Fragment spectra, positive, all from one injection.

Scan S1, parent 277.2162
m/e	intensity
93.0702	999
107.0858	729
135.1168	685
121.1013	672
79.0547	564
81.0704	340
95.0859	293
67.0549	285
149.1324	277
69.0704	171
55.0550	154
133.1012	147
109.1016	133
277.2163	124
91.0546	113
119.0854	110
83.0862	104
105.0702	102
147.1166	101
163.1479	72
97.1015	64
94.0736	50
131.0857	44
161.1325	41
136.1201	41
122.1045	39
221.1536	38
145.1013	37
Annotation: Assigned ions: 107.0858 C8H11+, 93.0702 C7H9+, 81.0704 C6H9+, 79.0547 C6H7+. [M+H-H2O]+ of FA 18:3;O, C18H30O3; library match, given at the level the spectrum supports. Only the carbons, unsaturation and extra oxygens of the chain are known. Elutes at 5.3 min.

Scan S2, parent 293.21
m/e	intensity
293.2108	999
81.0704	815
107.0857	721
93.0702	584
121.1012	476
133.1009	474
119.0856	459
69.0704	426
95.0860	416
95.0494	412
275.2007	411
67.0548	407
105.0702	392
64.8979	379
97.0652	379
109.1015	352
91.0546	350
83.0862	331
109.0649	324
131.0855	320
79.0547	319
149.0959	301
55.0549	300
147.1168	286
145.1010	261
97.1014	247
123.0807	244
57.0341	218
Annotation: Main product ions: 107.0857 C8H11+, 93.0702 C7H9+, 81.0704 C6H9+. C18H30O4, seen as [M+H-H2O]+: FA 18:3;O2. Elutes at 5.3 min.

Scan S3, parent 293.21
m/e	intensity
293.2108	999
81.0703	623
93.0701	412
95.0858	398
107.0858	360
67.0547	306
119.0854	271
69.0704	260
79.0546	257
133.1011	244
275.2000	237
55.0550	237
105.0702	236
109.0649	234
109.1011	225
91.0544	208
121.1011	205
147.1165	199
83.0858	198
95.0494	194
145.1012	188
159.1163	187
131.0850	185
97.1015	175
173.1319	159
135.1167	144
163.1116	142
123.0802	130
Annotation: Peaks explained: 93.0701 C7H9+, 81.0703 C6H9+. [M+H-H2O]+ of FA 18:3;O2, C18H30O4; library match, given at the level the spectrum supports. Only the carbons, unsaturation and extra oxygens of the chain are known. Elutes at 5.4 min.

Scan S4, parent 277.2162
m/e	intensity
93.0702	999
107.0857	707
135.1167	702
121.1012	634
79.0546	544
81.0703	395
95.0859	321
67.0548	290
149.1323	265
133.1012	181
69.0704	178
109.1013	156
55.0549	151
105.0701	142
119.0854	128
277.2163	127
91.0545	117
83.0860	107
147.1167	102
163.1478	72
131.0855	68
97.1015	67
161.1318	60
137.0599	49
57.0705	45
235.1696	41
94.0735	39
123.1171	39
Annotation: Fragments: 107.0857 C8H11+, 93.0702 C7H9+. [M+H-H2O]+ of FA 18:3;O, C18H30O3; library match, given at the level the spectrum supports. The places of the oxygens and of any double bond are not determined. Elutes at 5.4 min.

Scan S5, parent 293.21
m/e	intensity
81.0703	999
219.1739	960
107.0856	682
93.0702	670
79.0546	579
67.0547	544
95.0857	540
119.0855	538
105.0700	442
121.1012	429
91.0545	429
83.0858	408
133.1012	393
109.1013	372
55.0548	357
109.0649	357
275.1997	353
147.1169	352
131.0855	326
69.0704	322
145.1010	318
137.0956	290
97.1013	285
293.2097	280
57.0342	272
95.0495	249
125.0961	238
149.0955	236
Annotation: Fragments: 107.0856 C8H11+, 81.0703 C6H9+. FA 18:3;O2, C18H30O4, [M+H-H2O]+ (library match). The places of the oxygens and of any double bond are not determined. Elutes at 5.5 min.

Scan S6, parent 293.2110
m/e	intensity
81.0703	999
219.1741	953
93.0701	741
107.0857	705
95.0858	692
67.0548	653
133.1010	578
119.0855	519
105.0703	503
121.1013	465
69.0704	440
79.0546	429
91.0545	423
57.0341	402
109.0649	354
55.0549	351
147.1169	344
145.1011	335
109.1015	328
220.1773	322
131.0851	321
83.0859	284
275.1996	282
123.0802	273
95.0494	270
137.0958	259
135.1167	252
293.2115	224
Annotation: Assigned ions: 107.0857 C8H11+, 93.0701 C7H9+, 81.0703 C6H9+. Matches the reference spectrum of FA 18:3;O2: C18H30O4, ion [M+H-H2O]+. Only the carbons, unsaturation and extra oxygens of the chain are known. Elutes at 5.5 min.

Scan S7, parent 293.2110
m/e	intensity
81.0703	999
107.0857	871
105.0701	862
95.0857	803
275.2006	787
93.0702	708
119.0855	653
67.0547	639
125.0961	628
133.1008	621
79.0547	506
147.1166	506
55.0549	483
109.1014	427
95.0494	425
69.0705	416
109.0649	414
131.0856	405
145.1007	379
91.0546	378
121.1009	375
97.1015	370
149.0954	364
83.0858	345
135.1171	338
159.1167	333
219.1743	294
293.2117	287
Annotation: Main product ions: 107.0857 C8H11+, 105.0701 C8H9+, 81.0703 C6H9+. Lipid FA 18:3;O2 (C18H30O4, [M+H-H2O]+), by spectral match. Elutes at 5.5 min.

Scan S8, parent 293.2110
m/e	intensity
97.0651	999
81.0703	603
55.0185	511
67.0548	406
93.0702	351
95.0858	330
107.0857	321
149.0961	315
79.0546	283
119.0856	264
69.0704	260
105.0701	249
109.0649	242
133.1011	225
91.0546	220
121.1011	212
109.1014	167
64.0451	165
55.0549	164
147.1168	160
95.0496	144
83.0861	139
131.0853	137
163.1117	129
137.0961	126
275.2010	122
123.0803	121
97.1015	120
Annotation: Fragment formulas: 97.0651 C6H9O+, 95.0858 C7H11+, 93.0702 C7H9+, 81.0703 C6H9+, 67.0548 C5H7+, 55.0185 C3H3O+. C18H30O4, seen as [M+H-H2O]+: FA 18:3;O2. Elutes at 5.6 min.

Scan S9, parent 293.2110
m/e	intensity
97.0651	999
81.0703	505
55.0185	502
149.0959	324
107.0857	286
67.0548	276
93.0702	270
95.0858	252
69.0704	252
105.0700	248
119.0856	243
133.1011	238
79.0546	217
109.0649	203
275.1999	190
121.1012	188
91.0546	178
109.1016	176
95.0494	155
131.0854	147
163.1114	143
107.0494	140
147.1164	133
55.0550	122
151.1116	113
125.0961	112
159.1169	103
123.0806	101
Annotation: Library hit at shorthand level: FA 18:3;O2 | C18H30O4 | [M+H-H2O]+. The places of the oxygens and of any double bond are not determined. Elutes at 5.6 min.

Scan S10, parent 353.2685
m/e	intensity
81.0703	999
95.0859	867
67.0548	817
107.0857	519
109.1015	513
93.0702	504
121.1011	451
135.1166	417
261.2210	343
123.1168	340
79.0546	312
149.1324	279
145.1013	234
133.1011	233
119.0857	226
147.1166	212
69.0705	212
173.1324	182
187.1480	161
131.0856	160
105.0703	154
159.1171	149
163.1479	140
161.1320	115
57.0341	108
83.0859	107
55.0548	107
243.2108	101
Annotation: Main product ions: 107.0857 C8H11+, 95.0859 C7H11+, 81.0703 C6H9+, 67.0548 C5H7+. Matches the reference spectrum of MG 18:3: C21H36O4, ion [M+H]+. The chain is known only by its carbons and double bonds. Elutes at 5.6 min.

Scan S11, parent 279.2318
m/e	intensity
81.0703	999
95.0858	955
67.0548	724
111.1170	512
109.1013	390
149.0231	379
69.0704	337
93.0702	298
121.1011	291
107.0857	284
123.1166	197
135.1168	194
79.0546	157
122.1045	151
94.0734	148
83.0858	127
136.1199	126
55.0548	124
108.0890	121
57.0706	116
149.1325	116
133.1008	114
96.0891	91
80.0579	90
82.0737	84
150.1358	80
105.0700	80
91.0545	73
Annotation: Main product ions: 109.1013 C8H13+, 95.0858 C7H11+, 81.0703 C6H9+, 67.0548 C5H7+. Lipid FA 18:2;O (C18H32O3, [M+H-H2O]+), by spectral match. Only the carbons, unsaturation and extra oxygens of the chain are known. Elutes at 5.6 min.

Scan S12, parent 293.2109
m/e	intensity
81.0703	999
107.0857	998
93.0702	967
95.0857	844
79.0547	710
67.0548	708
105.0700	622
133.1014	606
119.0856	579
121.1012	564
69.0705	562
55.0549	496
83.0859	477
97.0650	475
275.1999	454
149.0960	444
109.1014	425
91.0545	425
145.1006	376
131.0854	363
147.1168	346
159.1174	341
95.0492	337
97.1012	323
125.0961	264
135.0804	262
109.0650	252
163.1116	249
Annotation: Main product ions: 107.0857 C8H11+, 95.0857 C7H11+, 93.0702 C7H9+, 81.0703 C6H9+, 79.0547 C6H7+, 67.0548 C5H7+. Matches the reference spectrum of FA 18:3;O2: C18H30O4, ion [M+H-H2O]+. Only the carbons, unsaturation and extra oxygens of the chain are known. Elutes at 5.6 min.

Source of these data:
Species: Euphorbiaceae
Instrument: Q-Exactive Plus
Preparation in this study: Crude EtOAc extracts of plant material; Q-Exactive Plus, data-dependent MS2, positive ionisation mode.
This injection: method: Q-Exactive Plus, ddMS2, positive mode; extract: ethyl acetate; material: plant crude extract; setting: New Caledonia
Dataset: New Caledonian Euphorbiaceae part1
